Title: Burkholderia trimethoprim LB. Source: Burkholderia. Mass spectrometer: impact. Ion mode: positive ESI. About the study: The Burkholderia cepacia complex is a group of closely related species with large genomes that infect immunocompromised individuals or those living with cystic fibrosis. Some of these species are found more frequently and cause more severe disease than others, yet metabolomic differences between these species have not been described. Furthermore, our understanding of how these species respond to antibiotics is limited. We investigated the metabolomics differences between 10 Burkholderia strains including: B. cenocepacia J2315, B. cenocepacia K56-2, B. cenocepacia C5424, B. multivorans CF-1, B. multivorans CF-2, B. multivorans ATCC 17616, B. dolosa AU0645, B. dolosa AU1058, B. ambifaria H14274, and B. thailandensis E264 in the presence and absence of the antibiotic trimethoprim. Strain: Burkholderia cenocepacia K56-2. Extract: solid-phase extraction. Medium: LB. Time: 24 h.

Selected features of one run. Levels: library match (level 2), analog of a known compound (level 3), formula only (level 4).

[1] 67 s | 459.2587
70.0648 97 C4H8N+
72.0804 12 C4H10N+
98.0598 19 C5H8NO+
126.0548 12 C6H8NO2+
169.1337 28 C9H17N2O+
197.1284 75 C10H17N2O2+
210.0798 13
217.1180 24 C9H17N2O4+
229.1548 16 C11H21N2O3+
232.0610 33 C12H10NO4+
263.1394 93 C14H19N2O3+
360.1928 59
361.1955 12
459.2602 100 C24H35N4O5+ precursor
Likely formula C24H34N4O5 ([M+H]+, ion C24H35N4O5+). Likely class: Polypeptides.
Chance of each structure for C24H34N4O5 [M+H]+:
- CC(C)C(N)C(=O)N1CCCC1C(=O)NC(Cc1ccc(O)cc1)C(=O)N1CCCC1C=O (in silico) 0.12
- none of these 0.88

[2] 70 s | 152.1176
67.0537 3 C5H7+ (loss of C3H7N3)
77.0386 2 C6H5+ (loss of C2H9N3)
93.0568 3 C6H7N+•
94.0647 6 C6H8N+ (loss of C2H6N2)
109.0764 2 C6H9N2+ (loss of C2H5N)
110.0606 3
119.0615 2
120.0683 3 C7H8N2+•
122.0709 2 C6H8N3+ (loss of C2H6)
123.0910 7 C7H11N2+ (loss of CH3N)
135.0919 16 C8H11N2+ (loss of NH3)
136.0871 8 C7H10N3+ (loss of CH4)
137.0945 7 C7H11N3+•
152.1179 100 C8H14N3+ precursor
Likely formula C8H13N3 ([M+H]+, ion C8H14N3+).

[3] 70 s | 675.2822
70.0650 24 C4H8N+
72.0805 8 C4H10N+
148.0605 4 C5H10NO4+
157.0970 18 C7H13N2O2+
185.0920 28 C8H13N2O3+
199.0717 7
217.0820 16
227.0665 13
235.0923 34 C8H15N2O6+
245.0772 31
314.1350 4 C13H20N3O6+
332.1452 100 C13H22N3O7+
333.1489 13
675.2831 64 C27H43N6O14+ precursor
The ion is C27H43N6O14+. Likely class: Polypeptides.

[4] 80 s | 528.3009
70.0648 40 C4H8N+
86.0961 19 C5H12N+
171.1126 10 C8H15N2O2+
183.1489 82 C10H19N2O+
184.1528 9
199.1077 8 C9H15N2O3+
210.0790 11 C13H10N2O+•
211.1430 23 C11H19N2O2+
217.1180 53 C9H17N2O4+
288.1922 12 C13H26N3O4+
291.1452 13 C14H19N4O3+
312.1917 20 C15H26N3O4+
318.1658 21 C13H24N3O6+
528.3022 100 C24H42N5O8+ precursor
Likely formula C24H41N5O8 ([M+H]+, ion C24H42N5O8+).
Chance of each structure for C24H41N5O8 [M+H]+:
- CCC(C)C(NC(=O)C1CCCN1)C(=O)NC(C(=O)N1CCCC1C(=O)NC(C(=O)O)C(C)O)C(C)O (in silico) 0.07
- CC(C)CC(NC(=O)C1CCCN1)C(=O)NC(C(=O)N1CCCC1C(=O)NC(C(=O)O)C(C)O)C(C)O (in silico) 0.03
- none of these 0.90

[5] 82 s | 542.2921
70.0646 18 C4H8N+
86.0959 11 C5H12N+
130.0494 9 C5H8NO3+
141.0654 6 C6H9N2O2+
147.0759 36 C5H11N2O3+
158.0924 11 C6H12N3O2+
168.0763 16 C7H10N3O2+
186.0867 22 C7H12N3O3+
227.1022 8 C10H15N2O4+
244.1285 100 C10H18N3O4+
245.1318 10
282.1447 8
299.1710 8 C13H23N4O4+
542.2921 44 C23H40N7O8+ precursor
Likely formula C23H39N7O8 ([M+H]+, ion C23H40N7O8+). Likely class: Polypeptides.
Chance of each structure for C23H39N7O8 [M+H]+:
- CC(C)CC(NC(=O)CNC(=O)C(N)CCC(N)=O)C(=O)N1CCCC1C(=O)NC(CCC(N)=O)C(=O)O (in silico) 0.10
- CCC(C)C(NC(=O)CNC(=O)C(N)CCC(N)=O)C(=O)N1CCCC1C(=O)NC(CCC(N)=O)C(=O)O (in silico) 0.03
- none of these 0.87

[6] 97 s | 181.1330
70.0649 8 C4H8N+
85.0393 3
97.0403 5 C4H5N2O+ (loss of C6H12)
111.0920 5 C6H11N2+ (loss of C4H6O)
125.0710 9 C6H9N2O+ (loss of C4H8)
139.0873 6 C7H11N2O+ (loss of C3H6)
149.1077 69 C9H13N2+ (loss of CH4O)
150.1115 6
155.1182 3
163.1236 4 C10H15N2+ (loss of H2O)
164.1304 3
165.1382 2
181.1340 100 C10H17N2O+ precursor
Likely formula C10H16N2O ([M+H]+, ion C10H17N2O+).
Chance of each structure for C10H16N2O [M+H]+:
- 1-oxido-2,5-di(propan-2-yl)pyrazin-1-ium, CC(C)c1c[n+]([O-])c(C(C)C)cn1 0.24
- none of these 0.76

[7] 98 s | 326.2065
70.0651 100 C4H8N+
71.0686 4
72.0806 8 C4H10N+
86.0966 24 C5H12N+
116.0707 63 C5H10NO2+
183.1497 67 C10H19N2O+
184.1532 6
185.1656 9
197.1293 5
211.1446 90 C11H19N2O2+
212.1481 11
213.1602 11 C11H21N2O2+
229.1554 39
326.2086 28 C16H28N3O4+ precursor
Likely formula C16H27N3O4 ([M+H]+, ion C16H28N3O4+). Likely class: Carboxylic acids and derivatives.
Chance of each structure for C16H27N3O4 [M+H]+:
- Pro-Leu-Pro, CC(C)CC(NC(=O)C1CCCN1)C(=O)N1CCCC1C(=O)O 0.21
- Pro-Ile-Pro, CCC(C)C(NC(=O)C1CCCN1)C(=O)N1CCCC1C(=O)O 0.18
- none of these 0.61

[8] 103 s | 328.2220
70.0649 66 C4H8N+
72.0806 10 C4H10N+
86.0963 8 C5H12N+
116.0707 12 C5H10NO2+
169.1338 8 C9H17N2O+
183.1495 11 C10H19N2O+
185.1655 4 C10H21N2O+
197.1286 17 C10H17N2O2+
211.1444 14 C11H19N2O2+
213.1600 4
215.1398 6
229.1551 100 C11H21N2O3+ (loss of C5H9NO)
230.1585 12
328.2239 61 C16H30N3O4+ precursor
The ion is C16H30N3O4+. Likely class: Carboxylic acids and derivatives. May be an in-source fragment.

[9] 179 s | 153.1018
108.0685 10 C6H8N2+•
109.0752 5 C6H9N2+ (loss of C2H4O)
120.0679 7 C7H8N2+•
121.0756 53 C7H9N2+ (loss of CH4O)
122.0782 6
135.0914 30 C8H11N2+ (loss of H2O)
136.0989 65 C8H12N2+•
137.1018 7
138.0783 9 C7H10N2O+•
153.1015 100 C8H13N2O+ precursor
Likely formula C8H12N2O ([M+H]+, ion C8H13N2O+). Likely class: Diazines.
Chance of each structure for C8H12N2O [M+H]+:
- 5-methyl-1-oxido-2-propan-2-ylpyrazin-1-ium, Cc1c[n+]([O-])c(C(C)C)cn1 0.07
- 2-methyl-1-oxido-5-propan-2-ylpyrazin-1-ium, Cc1cnc(C(C)C)c[n+]1[O-] 0.04
- none of these 0.89

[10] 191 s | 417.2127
70.0648 51 C4H8N+
104.0528 8
116.0703 20 C5H10NO2+
120.0808 28 C8H10N+
127.0861 100 C6H11N2O+
155.0814 71 C7H11N2O2+
244.1648 12 C11H22N3O3+
263.1391 14 C14H19N2O3+
274.1539 13 C15H20N3O2+
302.1500 76 C16H20N3O3+
303.1532 11
310.1674 18 C19H22N2O2+•
310.6691 10
417.2133 50 C21H29N4O5+ precursor
Likely formula C21H28N4O5 ([M+H]+, ion C21H29N4O5+). Likely class: Polypeptides.
Chance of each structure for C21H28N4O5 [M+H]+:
- NCC(=O)N1CCCC1C(=O)NC(Cc1ccccc1)C(=O)N1CCCC1C(=O)O (in silico) 0.17
- none of these 0.83

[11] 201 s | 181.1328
69.0442 9 C3H5N2+
95.0603 8 C5H7N2+ (loss of C5H10O)
96.0677 8
111.0914 44 C6H11N2+ (loss of C4H6O)
112.0952 3
115.0540 32
123.0908 2 C7H11N2+ (loss of C3H6O)
127.1227 4 C7H15N2+ (loss of C3H2O)
142.0652 7
147.0917 3 C9H11N2+ (loss of CH6O)
155.1179 16 C8H15N2O+ (loss of C2H2)
163.1228 3 C10H15N2+ (loss of H2O)
168.0681 7
181.1335 100 C10H17N2O+ precursor
Likely formula C10H16N2O ([M+H]+, ion C10H17N2O+).
Chance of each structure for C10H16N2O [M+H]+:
- 2-(2-propan-2-ylimidazol-1-yl)cyclobutan-1-ol, CC(C)c1nccn1C1CCC1O 0.12
- none of these 0.88

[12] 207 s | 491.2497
70.0649 96 C4H8N+
72.0808 16 C4H10N+
116.0705 24 C5H10NO2+
120.0805 30 C8H10N+
136.0756 33 C8H10NO+
199.1077 18 C9H15N2O3+
211.1441 16 C11H19N2O2+
217.1342 15
233.1285 21 C13H17N2O2+
245.1284 35 C14H17N2O2+
263.1391 100 C14H19N2O3+
369.2056 44
489.2692 62
491.2477 69 C24H35N4O7+ precursor
Likely formula C24H34N4O7 ([M+H]+, ion C24H35N4O7+).

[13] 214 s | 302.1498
70.0653 22 C4H8N+
86.0959 11 C5H12N+
114.0546 13 C5H8NO2+
116.0704 19 C5H10NO2+
130.0647 17 C9H8N+
132.0807 44 C9H10N+
144.0803 12 C10H10N+
159.0915 100 C10H11N2+
160.0944 11
170.0603 17 C11H8NO+
211.0867 12 C13H11N2O+ (loss of C3H9NO2)
283.1090 34
285.1238 67 C16H17N2O3+ (loss of NH3)
302.1508 30 C16H20N3O3+ precursor
The ion is C16H20N3O3+. Likely class: Carboxylic acids and derivatives.

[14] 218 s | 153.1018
69.0559 6
70.0652 7 C4H8N+ (loss of C4H5NO)
109.0770 4
137.0713 5 C7H9N2O+ (loss of CH4)
138.0785 18 C7H10N2O+•
153.1023 100 C8H13N2O+ precursor
Likely formula C8H12N2O ([M+H]+, ion C8H13N2O+). Likely class: Diazines.
Chance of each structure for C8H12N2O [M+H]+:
- 2-isopropyl-3-methoxypyrazine, COc1nccnc1C(C)C 0.30
- 6-methyl-3-propan-2-yl-1H-pyrazin-2-one, Cc1cnc(C(C)C)c(=O)[nH]1 0.19
- 2-isopropyl-6-methoxypyrazine, COc1cncc(C(C)C)n1 0.10
- 2-Isopropyl-5-methoxypyrazine, COc1cnc(C(C)C)cn1 0.07
- Cc1nc(C(C)C)ncc1O (in silico) 0.04
- none of these 0.30

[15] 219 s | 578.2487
70.0648 32 C4H8N+
86.0963 27 C5H12N+
110.0712 51 C5H8N3+
127.0865 100 C6H11N2O+
132.1017 23 C6H14NO2+
175.0899 80 C7H15N2OS+
183.1494 38 C10H19N2O+
203.0856 33 C16H11+
223.1557 53 C11H19N4O+
332.1286 26 C9H22N3O10+
376.1723 31
576.2869 30
576.3510 57
578.2502 83 C23H40N5O10S+ precursor
Likely formula C23H39N5O10S ([M+H]+, ion C23H40N5O10S+).

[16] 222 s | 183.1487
69.0443 8 C3H5N2+
95.0604 17 C5H7N2+ (loss of C5H12O)
96.0683 11
109.0757 10 C6H9N2+ (loss of C4H10O)
111.0915 13 C6H11N2+ (loss of C4H8O)
115.0543 20
123.0919 28 C7H11N2+ (loss of C3H8O)
124.0995 7
142.0666 6
151.1224 10 C9H15N2+ (loss of CH4O)
166.1467 13
168.0679 6
181.1343 13
183.1496 100 C10H19N2O+ precursor
The ion is C10H19N2O+. May be an in-source fragment.

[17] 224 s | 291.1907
70.0651 32 C4H8N+
86.0599 40 C4H8NO+
97.1013 11 C7H13+
114.0549 40 C5H8NO2+
116.0705 58 C5H10NO2+
123.0665 13
131.0816 84 C5H11N2O2+
149.0924 29 C5H13N2O3+
230.1167 11
245.1033 11
261.0984 20
273.1817 35
275.1147 14
291.1921 100 C13H27N2O5+ precursor
Likely formula C13H26N2O5 ([M+H]+, ion C13H27N2O5+).

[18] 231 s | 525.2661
70.0651 27 C4H8N+
86.0966 11 C5H12N+
130.0505 8 C5H8NO3+
147.0768 23 C5H11N2O3+
183.1497 6 C10H19N2O+
211.1442 6 C11H19N2O2+
226.1192 2
227.1032 7
244.1297 100 C10H18N3O4+
245.1324 12
316.1886 3
379.1993 2
413.2411 3
525.2673 15 C23H37N6O8+ precursor
Likely formula C23H36N6O8 ([M+H]+, ion C23H37N6O8+).
Chance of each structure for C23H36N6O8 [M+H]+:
- CC(C)CC(NC(=O)CNC(=O)C1CCC(=O)N1)C(=O)N1CCCC1C(=O)NC(CCC(N)=O)C(=O)O (in silico) 0.09
- CCC(C)C(NC(=O)CNC(=O)C1CCC(=O)N1)C(=O)N1CCCC1C(=O)NC(CCC(N)=O)C(=O)O (in silico) 0.04
- none of these 0.87

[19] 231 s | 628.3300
70.0650 28 C4H8N+
127.0865 11 C6H11N2O+
155.0816 45 C7H11N2O2+
169.0974 7 C8H13N2O2+
186.1239 28 C8H16N3O2+
187.0721 14 C8H7N6+
197.1295 8
243.1349 19 C12H15N6+
256.1294 10
284.1245 43
302.1356 7 C13H16N7O2+
415.2193 100
416.2231 20
628.3318 58 C27H46N7O10+ precursor
Likely formula C27H45N7O10 ([M+H]+, ion C27H46N7O10+).
Chance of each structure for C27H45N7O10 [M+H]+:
- CCC(C)C(NC(=O)C(CCC(=O)O)NC(=O)CNC(=O)C1CCCN1C(=O)C(NC(=O)C(N)CC(N)=O)C(C)C)C(=O)O (in silico) 0.08
- CC(C)CC(NC(=O)C(CCC(=O)O)NC(=O)CNC(=O)C1CCCN1C(=O)C(NC(=O)C(N)CC(N)=O)C(C)C)C(=O)O (in silico) 0.03
- none of these 0.89

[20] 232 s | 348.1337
70.0651 16 C4H8N+
86.0960 6
110.0707 5 C5H8N3+
120.0811 13 C8H10N+
201.1239 5
245.1082 14
246.1157 20 C17H14N2+•
274.1108 65 C18H14N2O+•
275.1172 41 C18H15N2O+ (loss of C2H3NO2)
276.1210 10
287.1181 9 C19H15N2O+ (loss of CH3NO2)
302.1303 9
331.1093 22
348.1349 100 C20H18N3O3+ precursor
Likely formula C20H17N3O3 ([M+H]+, ion C20H18N3O3+). Likely class: Carboxylic acids and derivatives.

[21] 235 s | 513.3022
70.0649 18 C4H8N+
72.0807 6 C4H10N+
141.0659 7 C6H9N2O2+
158.0926 31 C6H12N3O2+
186.0877 17 C7H12N3O3+
226.1196 8
229.1550 100 C11H21N2O3+
230.1587 11
257.1618 5
267.1106 6
268.1246 3
285.1565 28
286.1600 4
513.3013 3 C23H41N6O7+ precursor
Likely formula C23H40N6O7 ([M+H]+, ion C23H41N6O7+).
Chance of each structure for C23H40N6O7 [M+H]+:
- CCC(C)C(NC(=O)C1CCCN1C(=O)C(NC(=O)C(C)NC(=O)C(N)CC(N)=O)C(C)C)C(=O)O (in silico) 0.10
- CC(C)CC(NC(=O)C1CCCN1C(=O)C(NC(=O)C(C)NC(=O)C(N)CC(N)=O)C(C)C)C(=O)O (in silico) 0.04
- none of these 0.86

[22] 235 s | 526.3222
70.0651 85 C4H8N+
86.0965 35 C5H12N+
98.0599 12 C5H8NO+
183.1496 56 C10H19N2O+
201.1237 19 C9H17N2O3+
211.1450 50
212.1037 13 C11H16O4+•
229.1558 20
244.1302 23
316.1876 26
411.2544 20
411.7555 10
413.2400 30
526.3237 100 C25H44N5O7+ precursor
Likely formula C25H43N5O7 ([M+H]+, ion C25H44N5O7+). Likely class: Polypeptides.

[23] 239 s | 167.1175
95.0608 5 C5H7N2+ (loss of C4H8O)
108.0684 7 C6H8N2+•
109.0762 3 C6H9N2+ (loss of C3H6O)
121.0759 26 C7H9N2+ (loss of C2H6O)
122.0832 12 C7H10N2+•
133.0759 14 C8H9N2+ (loss of CH6O)
134.0832 15 C8H10N2+•
136.0989 6 C8H12N2+•
137.1070 33 C8H13N2+ (loss of CH2O)
138.1115 4
149.1077 24 C9H13N2+ (loss of H2O)
150.1127 3
165.1376 3
167.1181 100 C9H15N2O+ precursor
Likely formula C9H14N2O ([M+H]+, ion C9H15N2O+).

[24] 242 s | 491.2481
70.0650 51 C4H8N+
72.0805 8 C4H10N+
116.0707 10 C5H10NO2+
120.0808 16 C8H10N+
136.0760 14 C8H10NO+
229.1184 7 C10H17N2O4+
233.1294 11
245.1289 32 C14H17N2O2+
246.1327 8
263.1395 100 C14H19N2O3+
264.1429 13
279.1347 7
489.2720 27
491.2473 29 C24H35N4O7+ precursor
Likely formula C24H34N4O7 ([M+H]+, ion C24H35N4O7+).

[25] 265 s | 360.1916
70.0650 69 C4H8N+
86.0601 9 C4H8NO+
86.0970 6 C5H12N+
98.0600 6 C5H8NO+
113.0719 5
116.0708 5 C5H10NO2+
126.0550 5 C6H8NO2+
127.1118 7 C8H15O+
131.0823 8 C5H11N2O2+
244.1303 9
263.1400 35
264.1425 6
358.2127 7
360.1923 100 C19H26N3O4+ precursor
Likely formula C19H25N3O4 ([M+H]+, ion C19H26N3O4+).
Chance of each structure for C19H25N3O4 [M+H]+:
- Pro-Pro-Phe, O=C(O)C(Cc1ccccc1)NC(=O)C1CCCN1C(=O)C1CCCN1 0.50
- none of these 0.50

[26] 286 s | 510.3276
70.0651 59 C4H8N+
86.0967 18 C5H12N+
110.0718 6 C5H8N3+
141.1026 50 C7H13N2O+
142.1062 5
155.0816 5 C7H11N2O2+
169.0974 36 C8H13N2O2+
170.1006 5
183.1485 7 C10H19N2O+
211.1431 8 C11H19N2O2+
229.1551 100 C11H21N2O3+
230.1592 13
282.1816 13 C14H24N3O3+
510.3297 68 C25H44N5O6+ precursor
Likely formula C25H43N5O6 ([M+H]+, ion C25H44N5O6+). Likely class: Polypeptides.

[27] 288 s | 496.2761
70.0651 100 C4H8N+
86.0964 10 C5H12N+
183.0767 11 C8H11N2O3+
183.1500 59
211.1446 12 C11H19N2O2+
266.1140 21 C12H16N3O4+
351.2033 88
352.2059 14
379.1988 55
380.2011 10
437.7375 10
478.2686 10
494.2785 11
496.2780 32 C23H38N5O7+ precursor
Likely formula C23H37N5O7 ([M+H]+, ion C23H38N5O7+).
Chance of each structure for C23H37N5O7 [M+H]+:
- CCC(C)C(NC(=O)C1CCCN1C(=O)CNC(=O)C1CCC(=O)N1)C(=O)NC(C(=O)O)C(C)C (in silico) 0.08
- CC(C)CC(NC(=O)C1CCCN1C(=O)CNC(=O)C1CCC(=O)N1)C(=O)NC(C(=O)O)C(C)C (in silico) 0.06
- none of these 0.86

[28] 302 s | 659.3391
70.0649 24 C4H8N+
120.0806 18 C8H10N+
141.1022 27 C7H13N2O+
169.0971 36 C8H13N2O2+
199.1078 25 C9H15N2O3+
217.1335 10 C13H17N2O+
227.1027 38
229.1184 17
245.1278 8 C14H17N2O2+
247.1292 7
298.1549 6 C17H20N3O2+
344.1821 37
345.1854 6
659.3413 100 C32H47N6O9+ precursor
Likely formula C32H46N6O9 ([M+H]+, ion C32H47N6O9+). Likely class: Carboxylic acids and derivatives.
Chance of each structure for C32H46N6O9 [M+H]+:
- CC(N)C(=O)N1CCCC1C(=O)NC(Cc1ccccc1)C(=O)N1CCCC1C(=O)NC(CCC(=O)O)C(=O)NC(C(=O)O)C(C)C (in silico) 0.24
- none of these 0.76

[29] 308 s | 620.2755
70.0649 45 C4H8N+
116.0706 32 C5H10NO2+
120.0809 15 C8H10N+
167.0815 13 C8H11N2O2+
185.0924 22 C8H13N2O3+
217.1340 100 C13H17N2O+
233.0960 30
245.1291 39 C14H17N2O2+
261.0901 15
263.1398 20
360.1924 74
361.1946 17
505.2123 15
620.2772 45 C29H42N5O8S+ precursor
Likely formula C29H41N5O8S ([M+H]+, ion C29H42N5O8S+). Likely class: Polypeptides.
Chance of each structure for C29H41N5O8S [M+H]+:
- CSCCC(NC(=O)C(N)CCC(=O)O)C(=O)N1CCCC1C(=O)NC(Cc1ccccc1)C(=O)N1CCCC1C(=O)O (in silico) 0.22
- none of these 0.78

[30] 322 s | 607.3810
70.0648 40 C4H8N+
86.0963 13 C5H12N+
116.0703 18 C5H10NO2+
141.1026 31 C7H13N2O+
169.0980 50
183.1496 93 C10H19N2O+
211.1448 61
215.1398 9
229.1557 20
264.1718 25 C16H24O3+•
282.1826 9
326.2069 25 C16H28N3O4+
379.2354 10 C21H33NO5+•
607.3818 100 C30H51N6O7+ precursor
Likely formula C30H50N6O7 ([M+H]+, ion C30H51N6O7+).

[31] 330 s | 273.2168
84.0808 100 C5H10N+
85.0835 8
130.0867 20 C6H12NO2+ (*C(CCCCN)C(=O)O)
147.1137 7
210.1859 43 C13H24NO+ (loss of CH5NO2)
211.1879 5
227.2136 8
273.2186 72 C14H29N2O3+ precursor
Lys-C8:0, C14H28N2O3, [M+H]+, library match (level 2). SMILES C(CCC)CCCC(=O)NC(CCCCN)C(=O)O

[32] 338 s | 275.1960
68.0496 5 C4H6N+
70.0651 28 C4H8N+
85.0761 13 C4H9N2+
86.0601 49 C4H8NO+
113.0712 3
114.0550 46 C5H8NO2+
116.0706 40 C5H10NO2+
127.1119 8 C8H15O+
131.0815 100 C5H11N2O2+
132.0657 8 C5H10NO3+
132.0842 6
149.0923 41 C5H13N2O3+
257.1866 9 C13H25N2O3+ (loss of H2O)
275.1971 59 C13H27N2O4+ precursor
Likely formula C13H26N2O4 ([M+H]+, ion C13H27N2O4+). Likely class: Carboxylic acids and derivatives.
Chance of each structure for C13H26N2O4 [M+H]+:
- CCCCCCCC(=O)N(O)CCCC(N)C(=O)O (in silico) 0.13
- none of these 0.87

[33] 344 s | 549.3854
70.0654 7 C4H8N+
85.0761 3
86.0601 7 C4H8NO+
114.0554 10 C5H8NO2+
116.0708 11 C5H10NO2+
131.0819 32 C5H11N2O2+
132.0653 3
149.0925 11 C5H13N2O3+
183.1497 4
211.1450 3
229.1553 3
257.1873 3
275.1971 100 C13H27N2O4+
276.2000 14
The ion is C26H53N4O8+.
